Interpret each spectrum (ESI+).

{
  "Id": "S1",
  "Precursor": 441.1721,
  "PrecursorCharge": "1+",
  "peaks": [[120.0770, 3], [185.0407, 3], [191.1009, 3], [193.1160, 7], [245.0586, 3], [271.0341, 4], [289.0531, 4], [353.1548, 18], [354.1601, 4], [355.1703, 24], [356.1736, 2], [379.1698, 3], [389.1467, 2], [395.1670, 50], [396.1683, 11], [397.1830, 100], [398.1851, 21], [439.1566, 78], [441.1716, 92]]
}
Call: Ion C19H30NaO10+, likely [M+Na]+ of C19H30O10; structure open. Retention time: 4.0 min.

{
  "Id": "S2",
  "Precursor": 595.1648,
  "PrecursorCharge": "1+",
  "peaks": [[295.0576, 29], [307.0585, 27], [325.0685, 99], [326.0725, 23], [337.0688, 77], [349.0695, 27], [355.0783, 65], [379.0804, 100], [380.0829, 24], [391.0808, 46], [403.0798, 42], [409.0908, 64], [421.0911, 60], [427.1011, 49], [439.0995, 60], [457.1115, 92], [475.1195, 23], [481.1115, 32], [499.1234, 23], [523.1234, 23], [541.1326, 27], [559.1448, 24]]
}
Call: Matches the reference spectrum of Vicenin 2. Formula C27H30O15, ion [M+H]+, structure O=c1cc(-c2ccc(O)cc2)oc2c(C3OC(CO)C(O)C(O)C3O)c(O)c(C3OC(CO)C(O)C(O)C3O)c(O)c12. The isomer 5,7-dihydroxy-3-(4-hydroxyphenyl)-6,8-bis[3,4,5-trihydroxy-6-(hydroxymethyl)oxan-2-yl]chromen-4-one (O=c1c(-c2ccc(O)cc2)coc2c(C3OC(CO)C(O)C(O)C3O)c(O)c(C3OC(CO)C(O)C(O)C3O)c(O)c12) fits about as well. Compound class: Phenylpropanoids and polyketides > Flavonoids. Retention time: 3.4 min.

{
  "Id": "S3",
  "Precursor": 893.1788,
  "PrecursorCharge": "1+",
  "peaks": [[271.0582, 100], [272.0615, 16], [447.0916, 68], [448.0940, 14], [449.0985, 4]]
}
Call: Main product ions: 447.0916 C21H19O11+, 271.0582 C15H11O5+. The ion is C42H37O22+. Retention time: 4.1 min.

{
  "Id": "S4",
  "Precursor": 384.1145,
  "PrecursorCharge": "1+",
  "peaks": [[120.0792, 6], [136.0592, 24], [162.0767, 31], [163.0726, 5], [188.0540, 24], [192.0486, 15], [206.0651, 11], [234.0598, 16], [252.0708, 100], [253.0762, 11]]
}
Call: Fragments: 252.0708 C8H14NO8+, 234.0598 C8H12NO7+, 206.0651 C7H12NO6+. C14H17N5O8, seen as [M+H]+. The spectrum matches S-N6-succinyladenosine, O=C(O)CC(Nc1ncnc2c1ncn2C1OC(CO)C(O)C1O)C(=O)O (MSI level 2). Class: Nucleosides, nucleotides, and analogues / Purine nucleosides. Retention time: 0.7 min.

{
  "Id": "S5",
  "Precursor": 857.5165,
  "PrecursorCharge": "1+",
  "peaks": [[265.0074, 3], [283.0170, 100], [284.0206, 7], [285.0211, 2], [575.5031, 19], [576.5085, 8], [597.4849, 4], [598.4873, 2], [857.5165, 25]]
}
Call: Ion C43H79NaO13P+, likely [M+Na]+ of C43H79O13P; structure open. Retention time: 10.3 min.

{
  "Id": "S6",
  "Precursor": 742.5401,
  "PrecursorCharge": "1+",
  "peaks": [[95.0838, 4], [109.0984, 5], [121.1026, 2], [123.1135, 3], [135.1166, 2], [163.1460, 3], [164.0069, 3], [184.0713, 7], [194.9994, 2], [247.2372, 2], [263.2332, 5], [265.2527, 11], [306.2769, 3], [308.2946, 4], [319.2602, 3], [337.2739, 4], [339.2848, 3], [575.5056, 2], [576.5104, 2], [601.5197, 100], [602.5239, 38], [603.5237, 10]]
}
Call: The ion is C41H77NO8P+. Likely class: Glycerophospholipids. Retention time: 10.2 min.

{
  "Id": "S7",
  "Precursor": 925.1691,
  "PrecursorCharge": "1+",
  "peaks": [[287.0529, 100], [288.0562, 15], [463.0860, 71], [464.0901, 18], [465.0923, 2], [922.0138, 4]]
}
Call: Main product ions: 463.0860 C21H19O12+, 287.0529 C15H11O6+. The ion is C42H37O24+. Likely class: Flavonoids. Retention time: 3.9 min.

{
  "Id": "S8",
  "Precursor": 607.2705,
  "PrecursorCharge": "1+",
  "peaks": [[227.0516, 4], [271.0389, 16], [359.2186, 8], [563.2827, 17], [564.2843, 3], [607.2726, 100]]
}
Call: Assigned ions: 563.2827 C28H44NaO10+, 359.2186 C20H32NaO4+, 227.0516 C8H12NaO6+. Ion C29H44NaO12+, likely [M+Na]+ of C29H44O12; structure open. Retention time: 4.8 min.

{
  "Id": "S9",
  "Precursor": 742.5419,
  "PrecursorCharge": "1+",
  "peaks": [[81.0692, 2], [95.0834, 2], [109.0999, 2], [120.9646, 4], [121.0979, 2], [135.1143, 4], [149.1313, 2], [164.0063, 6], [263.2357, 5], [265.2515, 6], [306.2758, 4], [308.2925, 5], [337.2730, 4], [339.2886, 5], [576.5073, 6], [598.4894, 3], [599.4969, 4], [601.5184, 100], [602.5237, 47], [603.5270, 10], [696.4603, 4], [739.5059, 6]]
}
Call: Level 3: PE 36:3 | C41H76NO8P | [M+H]+. Retention time: 9.6 min.

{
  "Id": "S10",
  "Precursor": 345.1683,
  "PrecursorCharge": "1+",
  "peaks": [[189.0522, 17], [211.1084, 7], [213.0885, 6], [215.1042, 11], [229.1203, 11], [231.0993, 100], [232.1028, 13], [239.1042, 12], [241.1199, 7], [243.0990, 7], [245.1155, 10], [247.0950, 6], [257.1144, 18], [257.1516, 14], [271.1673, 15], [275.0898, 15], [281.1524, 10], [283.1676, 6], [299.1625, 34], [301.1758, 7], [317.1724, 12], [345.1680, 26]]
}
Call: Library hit: Galdosol; C20H24O5; [M+H]+; C1(=O)OC2C(=O)c3cc(C(C)C)c(O)c(O)c3C13CCCC(C)(C)C23. Belongs to Prenol lipids. Retention time: 6.4 min.

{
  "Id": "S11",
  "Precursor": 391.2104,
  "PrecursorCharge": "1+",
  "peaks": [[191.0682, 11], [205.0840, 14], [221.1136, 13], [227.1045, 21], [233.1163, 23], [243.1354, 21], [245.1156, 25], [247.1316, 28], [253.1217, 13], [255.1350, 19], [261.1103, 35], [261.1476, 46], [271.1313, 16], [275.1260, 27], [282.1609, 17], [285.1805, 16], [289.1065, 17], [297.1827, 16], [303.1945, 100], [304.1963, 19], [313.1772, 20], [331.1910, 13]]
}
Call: Level 3: C22H30O6 | [M+H]+ | 11,12-Dihydroxy-7,14-dimethoxy-8,11,13-abietatrien-20,6-olide or isomer | COc1c(C(C)C)c(O)c(O)c2c1C(OC)C1OC(=O)C23CCCC(C)(C)C13. Retention time: 6.8 min.

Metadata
Source given for the study: food metagenome
Acquired on: maXis
Extract: ethanol-water
Material: food
Method: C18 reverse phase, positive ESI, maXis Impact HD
Study: GFOP - Food - Plate1-26;28
